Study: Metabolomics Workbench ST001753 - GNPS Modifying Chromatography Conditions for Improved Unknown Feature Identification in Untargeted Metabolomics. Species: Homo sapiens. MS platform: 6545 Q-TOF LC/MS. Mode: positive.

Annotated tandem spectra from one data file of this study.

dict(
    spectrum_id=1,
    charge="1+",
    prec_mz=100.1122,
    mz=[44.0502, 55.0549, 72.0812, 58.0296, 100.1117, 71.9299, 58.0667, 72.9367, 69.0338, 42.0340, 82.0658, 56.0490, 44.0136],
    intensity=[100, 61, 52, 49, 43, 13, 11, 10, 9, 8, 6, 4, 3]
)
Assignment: C6H14N+; most likely C6H13N as [M+H]+. No structure assigned.
Assigned peaks: 100.1117 = C6H14N+ (precursor) | 72.0812 = C4H10N+ (C2H4 lost) | 55.0549 = C4H7+ (C2H7N lost) | 44.0502 = C2H6N+ (C4H8 lost) | 42.0340 = C2H4N+ (C4H10 lost)
Possible structures for C6H13N [M+H]+ (probability): CC1CCCCN1: 13% | Cyclohexylamine, NC1CCCCC1: 6% | 2,5-dimethylpyrrolidine, CC1CCC(C)N1: 3% | something else: 78%

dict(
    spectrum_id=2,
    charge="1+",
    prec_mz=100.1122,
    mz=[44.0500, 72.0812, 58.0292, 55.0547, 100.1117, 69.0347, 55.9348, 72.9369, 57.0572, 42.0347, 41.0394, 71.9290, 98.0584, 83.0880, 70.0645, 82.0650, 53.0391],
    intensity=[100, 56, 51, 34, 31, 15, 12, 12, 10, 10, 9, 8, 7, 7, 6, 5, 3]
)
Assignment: C6H14N+; most likely C6H13N as [M+H]+. No structure assigned.
Assigned peaks: 100.1117 = C6H14N+ (precursor) | 72.0812 = C4H10N+ (C2H4 lost) | 70.0645 = C4H8N+ (C2H6 lost) | 55.0547 = C4H7+ (C2H7N lost) | 44.0500 = C2H6N+ (C4H8 lost) | 42.0347 = C2H4N+ (C4H10 lost) | 41.0394 = C3H5+ (C3H9N lost)
Possible structures for C6H13N [M+H]+ (probability): CC1CCCCN1: 13% | Cyclohexylamine, NC1CCCCC1: 6% | 2,5-dimethylpyrrolidine, CC1CCC(C)N1: 3% | something else: 78%

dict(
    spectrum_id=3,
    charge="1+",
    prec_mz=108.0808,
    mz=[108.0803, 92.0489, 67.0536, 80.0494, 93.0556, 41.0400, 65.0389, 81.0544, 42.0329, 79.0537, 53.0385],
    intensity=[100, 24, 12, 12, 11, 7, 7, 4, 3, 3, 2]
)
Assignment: Neutral formula C7H9N ([M+H]+); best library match 2,6-Dimethylpyridine, SMILES Cc1cccc(C)n1. Compound class: Organoheterocyclic compounds > Pyridines and derivatives.
Assigned peaks: 108.0803 = C7H10N+ (precursor) | 92.0489 = C6H6N+ (CH4 lost) | 80.0494 = C5H6N+ (C2H4 lost) | 79.0537 = C6H7+ (CH3N lost) | 67.0536 = C5H7+ (C2H3N lost) | 65.0389 = C5H5+ (C2H5N lost) | 42.0329 = C2H4N+ (C5H6 lost)

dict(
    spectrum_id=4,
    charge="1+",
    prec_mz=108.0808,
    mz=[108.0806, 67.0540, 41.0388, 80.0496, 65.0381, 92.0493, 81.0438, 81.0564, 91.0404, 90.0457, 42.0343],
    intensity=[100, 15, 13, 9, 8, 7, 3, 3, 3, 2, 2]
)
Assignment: Level 3: C7H9N | [M+H]+ | 2,6-Dimethylpyridine or isomer | Cc1cccc(C)n1. Compound class: Organoheterocyclic compounds / Pyridines and derivatives.
Assigned peaks: 108.0806 = C7H10N+ (precursor) | 92.0493 = C6H6N+ (CH4 lost) | 80.0496 = C5H6N+ (C2H4 lost) | 67.0540 = C5H7+ (C2H3N lost) | 65.0381 = C5H5+ (C2H5N lost) | 42.0343 = C2H4N+ (C5H6 lost) | 41.0388 = C3H5+ (C4H5N lost)

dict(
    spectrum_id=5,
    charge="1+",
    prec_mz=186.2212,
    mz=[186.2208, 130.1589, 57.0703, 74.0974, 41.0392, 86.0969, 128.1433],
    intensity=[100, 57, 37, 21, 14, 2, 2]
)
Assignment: Ion formula C12H28N+; adduct and structure open. Likely class: Organonitrogen compounds.
Assigned peaks: 186.2208 = C12H28N+ (precursor) | 130.1589 = C8H20N+ (C4H8 lost) | 57.0703 = C4H9+ (C8H19N lost) | 41.0392 = C3H5+ (C9H23N lost)

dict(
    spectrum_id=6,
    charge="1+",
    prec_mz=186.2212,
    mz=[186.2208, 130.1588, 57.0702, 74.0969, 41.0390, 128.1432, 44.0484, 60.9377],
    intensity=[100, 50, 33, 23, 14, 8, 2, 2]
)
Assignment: Neutral formula C12H27N ([M+H]+); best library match Tributylamine, SMILES C(CC)CN(CCCC)CCCC.
Assigned peaks: 186.2208 = C12H28N+ (precursor) | 130.1588 = C8H20N+ (*N(CCCC)CCCC) | 128.1432 = C8H18N+ (*N(CCCC)CCCC) | 74.0969 = C4H12N+ (C8H16 lost) | 57.0702 = C4H9+ (*CCCC)

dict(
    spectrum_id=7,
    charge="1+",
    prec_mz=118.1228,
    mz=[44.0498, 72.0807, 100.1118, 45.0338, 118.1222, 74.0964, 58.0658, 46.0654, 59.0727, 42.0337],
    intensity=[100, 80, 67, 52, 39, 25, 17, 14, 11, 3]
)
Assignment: C6H15NO, seen as [M+H]+. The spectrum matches N,N-Diethylethanolamine, N(CC)(CC)CCO (MSI level 2). (Organic nitrogen compounds / Organonitrogen compounds).
Assigned peaks: 118.1222 = C6H16NO+ (precursor) | 100.1118 = C6H14N+ (H2O lost) | 74.0964 = C4H12N+ (C2H4O lost) | 72.0807 = C4H10N+ (C2H6O lost) | 58.0658 = C3H8N+ (C3H8O lost) | 46.0654 = C2H8N+ (C4H8O lost) | 45.0338 = C2H5O+ (C4H11N lost) | 44.0498 = C2H6N+ (C4H10O lost)

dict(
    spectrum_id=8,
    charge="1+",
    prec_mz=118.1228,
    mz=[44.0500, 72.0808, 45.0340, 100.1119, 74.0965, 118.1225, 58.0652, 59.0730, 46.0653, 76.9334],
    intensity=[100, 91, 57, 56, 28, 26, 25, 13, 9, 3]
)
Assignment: Putatively N,N-Diethylethanolamine (C6H15NO, [M+H]+): CCN(CC)CCO. Class: Organic nitrogen compounds / Organonitrogen compounds.
Assigned peaks: 118.1225 = C6H16NO+ (precursor) | 100.1119 = C6H14N+ (H2O lost) | 74.0965 = C4H12N+ (C2H4O lost) | 72.0808 = C4H10N+ (C2H6O lost) | 58.0652 = C3H8N+ (C3H8O lost) | 46.0653 = C2H8N+ (C4H8O lost) | 45.0340 = C2H5O+ (C4H11N lost) | 44.0500 = C2H6N+ (C4H10O lost)

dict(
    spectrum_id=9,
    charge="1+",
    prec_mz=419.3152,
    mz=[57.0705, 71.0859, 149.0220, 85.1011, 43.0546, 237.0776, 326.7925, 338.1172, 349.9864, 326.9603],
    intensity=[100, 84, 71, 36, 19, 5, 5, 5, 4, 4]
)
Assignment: C26H42O4, seen as [M+H]+. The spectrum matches Bis(3,5,5-trimethylhexyl) phthalate, CC(CCOC(=O)c1ccccc1C(=O)OCCC(C)CC(C)(C)C)CC(C)(C)C (MSI level 2). Ambiguous: Diisononyl phthalate (CC(C)CCCCCCOC(=O)c1ccccc1C(=O)OCCCCCCC(C)C) fits too.
Assigned peaks: 149.0220 = C8H5O3+ | 85.1011 = C6H13+ | 71.0859 = C5H11+ | 57.0705 = C4H9+ | 43.0546 = C3H7+

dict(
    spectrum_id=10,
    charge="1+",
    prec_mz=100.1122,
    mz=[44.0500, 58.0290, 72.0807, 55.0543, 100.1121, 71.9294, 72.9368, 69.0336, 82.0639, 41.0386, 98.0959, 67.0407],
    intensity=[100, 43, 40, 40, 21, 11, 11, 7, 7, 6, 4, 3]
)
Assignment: C6H14N+; most likely C6H13N as [M+H]+. No structure assigned.
Assigned peaks: 100.1121 = C6H14N+ (precursor) | 72.0807 = C4H10N+ (C2H4 lost) | 55.0543 = C4H7+ (C2H7N lost) | 44.0500 = C2H6N+ (C4H8 lost) | 41.0386 = C3H5+ (C3H9N lost)
Possible structures for C6H13N [M+H]+ (probability): CC1CCCCN1: 13% | Cyclohexylamine, NC1CCCCC1: 6% | 2,5-dimethylpyrrolidine, CC1CCC(C)N1: 3% | something else: 78%

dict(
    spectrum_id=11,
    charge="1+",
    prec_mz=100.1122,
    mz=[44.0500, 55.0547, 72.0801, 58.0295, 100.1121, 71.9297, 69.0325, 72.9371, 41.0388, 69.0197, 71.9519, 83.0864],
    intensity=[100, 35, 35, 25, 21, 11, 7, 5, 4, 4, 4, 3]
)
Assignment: C6H14N+; most likely C6H13N as [M+H]+. No structure assigned.
Assigned peaks: 100.1121 = C6H14N+ (precursor) | 72.0801 = C4H10N+ (C2H4 lost) | 55.0547 = C4H7+ (C2H7N lost) | 44.0500 = C2H6N+ (C4H8 lost) | 41.0388 = C3H5+ (C3H9N lost)
Possible structures for C6H13N [M+H]+ (probability): CC1CCCCN1: 13% | Cyclohexylamine, NC1CCCCC1: 6% | 2,5-dimethylpyrrolidine, CC1CCC(C)N1: 3% | something else: 78%

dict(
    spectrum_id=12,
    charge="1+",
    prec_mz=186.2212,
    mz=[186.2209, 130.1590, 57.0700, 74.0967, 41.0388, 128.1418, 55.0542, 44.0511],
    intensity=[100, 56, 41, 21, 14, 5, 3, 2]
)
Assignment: Ion formula C12H28N+; adduct and structure open. Likely class: Organonitrogen compounds.
Assigned peaks: 186.2209 = C12H28N+ (precursor) | 130.1590 = C8H20N+ (C4H8 lost) | 74.0967 = C4H12N+ (C8H16 lost) | 57.0700 = C4H9+ (C8H19N lost) | 55.0542 = C4H7+ (C8H21N lost) | 41.0388 = C3H5+ (C9H23N lost)

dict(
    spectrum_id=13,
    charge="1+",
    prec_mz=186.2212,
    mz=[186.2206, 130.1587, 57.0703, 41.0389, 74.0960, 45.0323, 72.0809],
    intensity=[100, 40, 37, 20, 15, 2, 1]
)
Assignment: Neutral formula C12H27N ([M+H]+); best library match Tributylamine, SMILES CCCCN(CCCC)CCCC.
Assigned peaks: 186.2206 = C12H28N+ (precursor) | 130.1587 = C8H20N+ (*N(CCCC)CCCC) | 74.0960 = C4H12N+ (C8H16 lost) | 72.0809 = C4H10N+ (C8H18 lost) | 57.0703 = C4H9+ (*CCCC)

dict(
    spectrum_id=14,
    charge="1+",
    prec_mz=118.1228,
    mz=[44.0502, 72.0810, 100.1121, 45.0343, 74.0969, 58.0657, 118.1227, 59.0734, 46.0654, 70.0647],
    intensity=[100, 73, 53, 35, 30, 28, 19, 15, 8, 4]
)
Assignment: Putatively N,N-Diethylethanolamine (C6H15NO, [M+H]+): CCN(CC)CCO. Belongs to Organic nitrogen compounds > Organonitrogen compounds.
Assigned peaks: 118.1227 = C6H16NO+ (precursor) | 100.1121 = C6H14N+ (H2O lost) | 74.0969 = C4H12N+ (C2H4O lost) | 72.0810 = C4H10N+ (C2H6O lost) | 70.0647 = C4H8N+ (C2H8O lost) | 58.0657 = C3H8N+ (C3H8O lost) | 46.0654 = C2H8N+ (C4H8O lost) | 45.0343 = C2H5O+ (C4H11N lost) | 44.0502 = C2H6N+ (C4H10O lost)

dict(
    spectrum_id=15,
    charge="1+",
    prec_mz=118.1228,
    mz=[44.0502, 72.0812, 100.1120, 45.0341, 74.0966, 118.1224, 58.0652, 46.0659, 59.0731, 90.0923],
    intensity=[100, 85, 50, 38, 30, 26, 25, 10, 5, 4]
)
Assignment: [M+H]+, C6H15NO, CCN(CC)CCO, N,N-Diethylethanolamine [level 2]. (Organic nitrogen compounds > Organonitrogen compounds).
Assigned peaks: 118.1224 = C6H16NO+ (precursor) | 100.1120 = C6H14N+ (H2O lost) | 74.0966 = C4H12N+ (C2H4O lost) | 72.0812 = C4H10N+ (C2H6O lost) | 58.0652 = C3H8N+ (C3H8O lost) | 46.0659 = C2H8N+ (C4H8O lost) | 45.0341 = C2H5O+ (C4H11N lost) | 44.0502 = C2H6N+ (C4H10O lost)

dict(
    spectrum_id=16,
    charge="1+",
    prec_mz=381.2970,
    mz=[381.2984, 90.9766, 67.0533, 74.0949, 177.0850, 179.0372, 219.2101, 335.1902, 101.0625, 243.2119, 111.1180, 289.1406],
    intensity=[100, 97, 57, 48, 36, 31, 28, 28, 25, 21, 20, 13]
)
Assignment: No annotation.

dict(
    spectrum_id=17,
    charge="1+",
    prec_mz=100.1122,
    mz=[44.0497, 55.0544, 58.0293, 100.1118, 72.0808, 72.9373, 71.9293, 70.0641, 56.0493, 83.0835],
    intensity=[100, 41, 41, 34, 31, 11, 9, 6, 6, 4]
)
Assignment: C6H14N+; most likely C6H13N as [M+H]+. No structure assigned.
Assigned peaks: 100.1118 = C6H14N+ (precursor) | 72.0808 = C4H10N+ (C2H4 lost) | 70.0641 = C4H8N+ (C2H6 lost) | 56.0493 = C3H6N+ (C3H8 lost) | 55.0544 = C4H7+ (C2H7N lost) | 44.0497 = C2H6N+ (C4H8 lost)
Possible structures for C6H13N [M+H]+ (probability): CC1CCCCN1: 13% | Cyclohexylamine, NC1CCCCC1: 6% | 2,5-dimethylpyrrolidine, CC1CCC(C)N1: 3% | something else: 78%

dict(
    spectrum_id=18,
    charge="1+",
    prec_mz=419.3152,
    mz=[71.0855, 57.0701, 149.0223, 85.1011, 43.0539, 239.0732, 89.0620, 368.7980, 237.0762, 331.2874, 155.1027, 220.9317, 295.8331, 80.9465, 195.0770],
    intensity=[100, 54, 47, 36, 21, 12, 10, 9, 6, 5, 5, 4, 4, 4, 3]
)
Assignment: Bis(3,5,5-trimethylhexyl) phthalate, C26H42O4, [M+H]+, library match (level 2). SMILES CC(CCOC(=O)c1ccccc1C(=O)OCCC(C)CC(C)(C)C)CC(C)(C)C Could also be Maxacalcitol (C=C1C(=CC=C2CCCC3(C)C2CCC3C(C)OCCC(C)(C)O)CC(O)CC1O).
Assigned peaks: 149.0223 = C8H5O3+ | 85.1011 = C6H13+ | 71.0855 = C5H11+ | 57.0701 = C4H9+ | 43.0539 = C3H7+

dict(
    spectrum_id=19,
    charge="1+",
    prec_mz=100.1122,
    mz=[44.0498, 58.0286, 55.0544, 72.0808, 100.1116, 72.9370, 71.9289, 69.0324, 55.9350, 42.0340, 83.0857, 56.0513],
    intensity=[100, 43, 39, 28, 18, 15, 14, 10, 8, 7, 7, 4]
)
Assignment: C6H14N+; most likely C6H13N as [M+H]+. No structure assigned.
Assigned peaks: 100.1116 = C6H14N+ (precursor) | 83.0857 = C6H11+ (NH3 lost) | 72.0808 = C4H10N+ (C2H4 lost) | 55.0544 = C4H7+ (C2H7N lost) | 44.0498 = C2H6N+ (C4H8 lost) | 42.0340 = C2H4N+ (C4H10 lost)
Possible structures for C6H13N [M+H]+ (probability): CC1CCCCN1: 13% | Cyclohexylamine, NC1CCCCC1: 6% | 2,5-dimethylpyrrolidine, CC1CCC(C)N1: 3% | something else: 78%

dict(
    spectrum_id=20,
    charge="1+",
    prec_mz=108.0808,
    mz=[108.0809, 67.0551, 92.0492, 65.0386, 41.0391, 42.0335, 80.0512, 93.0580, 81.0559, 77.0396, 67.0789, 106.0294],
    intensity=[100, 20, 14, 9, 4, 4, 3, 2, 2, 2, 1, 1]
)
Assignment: [M+H]+ of 2,6-Dimethylpyridine (C7H9N); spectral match. Cc1cccc(C)n1. Class: Organoheterocyclic compounds > Pyridines and derivatives.
Assigned peaks: 108.0809 = C7H10N+ (precursor) | 93.0580 = C6H7N+• | 92.0492 = C6H6N+ (CH4 lost) | 65.0386 = C5H5+ (C2H5N lost) | 42.0335 = C2H4N+ (C5H6 lost) | 41.0391 = C3H5+ (C4H5N lost)
